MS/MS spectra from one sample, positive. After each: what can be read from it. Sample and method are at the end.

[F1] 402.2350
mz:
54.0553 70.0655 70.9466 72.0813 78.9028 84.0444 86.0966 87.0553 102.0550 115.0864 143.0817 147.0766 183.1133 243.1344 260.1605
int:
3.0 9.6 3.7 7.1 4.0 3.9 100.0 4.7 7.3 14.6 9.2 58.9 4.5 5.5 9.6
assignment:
- [C4H8N+] - [C4H10N+] - - [C5H12N+] [C3H7N2O+] [C4H8NO2+] [C5H11N2O+] [C6H11N2O2+] [C5H11N2O3+] [C9H15N2O2+] [C11H19N2O4+] [C11H22N3O4+]
Best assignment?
Likely formula C17H31N5O6 ([M+H]+, ion C17H32N5O6+). Likely class: Polypeptides. Elutes at 58 s.

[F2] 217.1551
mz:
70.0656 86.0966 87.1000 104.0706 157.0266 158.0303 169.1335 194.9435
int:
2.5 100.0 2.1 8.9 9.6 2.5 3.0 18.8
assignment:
- [C5H12N+] - [C4H10NO2+] - - - -
What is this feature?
Likely formula C10H20N2O3 ([M+H]+, ion C10H21N2O3+). Likely class: Carboxylic acids and derivatives. Elutes at 63 s.

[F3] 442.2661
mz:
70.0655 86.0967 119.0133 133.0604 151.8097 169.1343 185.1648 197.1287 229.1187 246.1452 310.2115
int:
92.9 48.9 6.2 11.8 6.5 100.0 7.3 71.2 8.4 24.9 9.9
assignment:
[C4H8N+] [C5H12N+] - [C4H9N2O3+] - [C9H17N2O+] [C10H21N2O+] [C10H17N2O2+] [C10H17N2O4+] [C10H20N3O4+] -
Annotation?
Likely formula C20H35N5O6 ([M+H]+, ion C20H36N5O6+). Likely class: Polypeptides. Elutes at 63 s.
Structure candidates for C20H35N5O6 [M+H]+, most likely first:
- CC(C)CC(NC(=O)C(NC(=O)C1CCCN1)C(C)C)C(=O)NC(CC(N)=O)C(=O)O (in silico) (10%)
- CCC(C)C(NC(=O)C(NC(=O)C1CCCN1)C(C)C)C(=O)NC(CC(N)=O)C(=O)O (in silico) (5%)
- other (85%)

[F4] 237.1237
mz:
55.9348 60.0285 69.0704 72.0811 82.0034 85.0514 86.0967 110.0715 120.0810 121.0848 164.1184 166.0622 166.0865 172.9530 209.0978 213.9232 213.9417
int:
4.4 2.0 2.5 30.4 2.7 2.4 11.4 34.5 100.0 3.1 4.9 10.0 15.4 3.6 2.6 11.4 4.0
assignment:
- - - [C4H10N+] - - [C5H12N+] - [C8H10N+] - - [C9H10O3+•] [C9H12NO2+ (loss of C3H5NO)] - - - -
Which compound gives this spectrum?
Likely formula C12H16N2O3 ([M+H]+, ion C12H17N2O3+). Elutes at 68 s.

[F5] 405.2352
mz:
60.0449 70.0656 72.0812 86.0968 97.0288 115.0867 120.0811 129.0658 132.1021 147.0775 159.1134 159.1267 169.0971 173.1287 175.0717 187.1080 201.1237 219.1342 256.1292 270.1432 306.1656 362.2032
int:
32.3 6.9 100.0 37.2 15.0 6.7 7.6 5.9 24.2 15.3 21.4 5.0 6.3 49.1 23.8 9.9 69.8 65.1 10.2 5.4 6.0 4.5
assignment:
[C2H6NO+] [C4H8N+] [C4H10N+] [C5H12N+] [C5H5O2+] [C5H11N2O+] [C8H10N+] [C5H9N2O2+] [C6H14NO2+] [C5H11N2O3+] [C7H15N2O2+] - [C8H13N2O2+] [C8H17N2O2+] [C6H11N2O4+] [C8H15N2O3+] [C9H17N2O3+] [C9H19N2O4+] [C11H18N3O4+] - [C12H24N3O6+ (loss of C5H9NO)] -
Identity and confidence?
Likely formula C17H32N4O7 ([M+H]+, ion C17H33N4O7+). Likely class: Polypeptides. Elutes at 69 s.
Structure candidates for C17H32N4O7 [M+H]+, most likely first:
- CC(C)CC(NC(=O)C(CO)NC(=O)C(CO)NC(=O)C(N)C(C)C)C(=O)O (in silico) (11%)
- CCC(C)C(NC(=O)C(CO)NC(=O)C(CO)NC(=O)C(N)C(C)C)C(=O)O (in silico) (7%)
- other (82%)

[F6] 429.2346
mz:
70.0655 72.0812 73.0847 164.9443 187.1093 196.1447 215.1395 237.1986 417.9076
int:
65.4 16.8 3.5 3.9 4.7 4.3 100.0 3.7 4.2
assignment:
[C4H8N+] [C4H10N+] - - - [C10H18N3O+] [C10H19N2O3+] - -
What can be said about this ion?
Likely formula C19H32N4O7 ([M+H]+, ion C19H33N4O7+). Likely class: Polypeptides. Elutes at 71 s.
Structure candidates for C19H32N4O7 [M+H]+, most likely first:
- CC(C)C(N)C(=O)NC(CC(=O)O)C(=O)N1CCCC1C(=O)NC(C(=O)O)C(C)C (in silico) (22%)
- other (78%)

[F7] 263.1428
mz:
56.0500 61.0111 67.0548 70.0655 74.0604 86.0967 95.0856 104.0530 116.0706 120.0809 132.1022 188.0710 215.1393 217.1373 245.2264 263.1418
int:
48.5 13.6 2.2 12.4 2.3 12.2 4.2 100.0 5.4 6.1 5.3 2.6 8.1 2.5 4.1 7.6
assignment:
[C3H6N+] [C2H5S+] - [C4H8N+] - [C5H12N+] [C7H11+] [C4H10NS+] [C5H10NO2+] [C8H10N+] [C6H14NO2+] - [C10H19N2O3+ (loss of CH4S)] - - [C11H23N2O3S+ precursor]
What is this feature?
Likely formula C11H22N2O3S ([M+H]+, ion C11H23N2O3S+). Likely class: Carboxylic acids and derivatives. Elutes at 91 s.
Structure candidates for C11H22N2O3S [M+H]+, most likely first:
- methionylisoleucine, CCC(C)C(NC(=O)C(N)CCSC)C(=O)O (30%)
- Met-Leu, CSCCC(N)C(=O)NC(CC(C)C)C(=O)O (17%)
- other (53%)

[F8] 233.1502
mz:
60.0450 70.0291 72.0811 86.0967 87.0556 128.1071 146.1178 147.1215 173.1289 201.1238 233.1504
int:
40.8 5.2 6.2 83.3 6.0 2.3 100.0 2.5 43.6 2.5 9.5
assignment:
[C2H6NO+] - [C4H10N+] [C5H12N+] [C3H7N2O+] [C7H14NO+] [C7H16NO2+ (loss of C3H5NO2)] - [C8H17N2O2+ (loss of C2H4O2)] [C9H17N2O3+ (loss of CH4O)] [C10H21N2O4+ precursor]
What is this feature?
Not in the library, but it fragments like Ser-Ile (CCC(C)C(NC(=O)C(N)CO)C(=O)O) offset by +14.0157 = +CH2. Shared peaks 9, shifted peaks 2. That gives C10H20N2O4 ([M+H]+). Most simply one more CH2 (methylated form or homolog), position undetermined. The formula is firmer than the structure. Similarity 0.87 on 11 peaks. Elutes at 93 s.

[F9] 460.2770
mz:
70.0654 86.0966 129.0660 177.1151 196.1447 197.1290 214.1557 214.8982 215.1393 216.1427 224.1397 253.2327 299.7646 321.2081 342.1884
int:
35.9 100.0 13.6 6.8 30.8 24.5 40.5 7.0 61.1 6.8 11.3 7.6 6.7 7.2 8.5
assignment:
[C4H8N+] [C5H12N+] [C5H9N2O2+] - [C10H18N3O+] [C10H17N2O2+] [C10H20N3O2+] - [C10H19N2O3+] - [C11H18N3O2+] - - - -
Identity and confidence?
Ion formula C20H38N5O7+; adduct and structure open. Elutes at 94 s.

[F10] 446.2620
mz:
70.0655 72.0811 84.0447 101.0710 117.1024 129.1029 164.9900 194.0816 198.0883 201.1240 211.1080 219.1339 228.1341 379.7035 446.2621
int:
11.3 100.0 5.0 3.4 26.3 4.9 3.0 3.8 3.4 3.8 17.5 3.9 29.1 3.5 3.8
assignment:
[C4H8N+] [C4H10N+] [C4H6NO+] - [C5H13N2O+] [C6H13N2O+] - - - - [C10H15N2O3+] - [C10H18N3O3+] - [C19H36N5O7+ precursor]
Best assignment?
Likely formula C19H35N5O7 ([M+H]+, ion C19H36N5O7+). Elutes at 95 s.
Structure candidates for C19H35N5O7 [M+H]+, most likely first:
- CC(C)CC(NC(=O)C(CO)NC(=O)C(CCC(N)=O)NC(=O)C(N)C(C)C)C(=O)O (in silico) (10%)
- CCC(C)C(NC(=O)C(CO)NC(=O)C(CCC(N)=O)NC(=O)C(N)C(C)C)C(=O)O (in silico) (5%)
- other (85%)

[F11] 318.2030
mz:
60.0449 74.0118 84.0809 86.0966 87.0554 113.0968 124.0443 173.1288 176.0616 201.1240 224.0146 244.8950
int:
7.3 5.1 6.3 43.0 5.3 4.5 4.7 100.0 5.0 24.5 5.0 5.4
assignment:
[C2H6NO+] - [C5H10N+] [C5H12N+] [C3H7N2O+] [C7H13O+] - [C8H17N2O2+] - [C9H17N2O3+] - -
What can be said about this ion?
Likely formula C14H27N3O5 ([M+H]+, ion C14H28N3O5+). Likely class: Carboxylic acids and derivatives. Elutes at 99 s.
Structure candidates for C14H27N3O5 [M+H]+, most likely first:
- Ser-Ile-Val, CCC(C)C(NC(=O)C(N)CO)C(=O)NC(C(=O)O)C(C)C (35%)
- Ser-Leu-Val, CC(C)CC(NC(=O)C(N)CO)C(=O)NC(C(=O)O)C(C)C (11%)
- other (54%)

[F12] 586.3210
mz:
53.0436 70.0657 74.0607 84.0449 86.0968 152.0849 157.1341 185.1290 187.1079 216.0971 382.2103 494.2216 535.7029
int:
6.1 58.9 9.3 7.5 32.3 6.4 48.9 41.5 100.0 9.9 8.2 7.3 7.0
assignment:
- [C4H8N+] [C3H8NO+] [C4H6NO+] [C5H12N+] - [C8H17N2O+] [C9H17N2O2+] [C8H15N2O3+] - - - -
Best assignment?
Likely formula C25H43N7O9 ([M+H]+, ion C25H44N7O9+). Likely class: Polypeptides. Elutes at 108 s.

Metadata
Organism: Mus musculus
Instrument: Q Exactive
Preparation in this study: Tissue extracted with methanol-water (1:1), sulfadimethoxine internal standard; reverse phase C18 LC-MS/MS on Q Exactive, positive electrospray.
Extract: methanol-water (1:1)
Method: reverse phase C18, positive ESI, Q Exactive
Data set: ABX 3D Mouse Plates 1-16
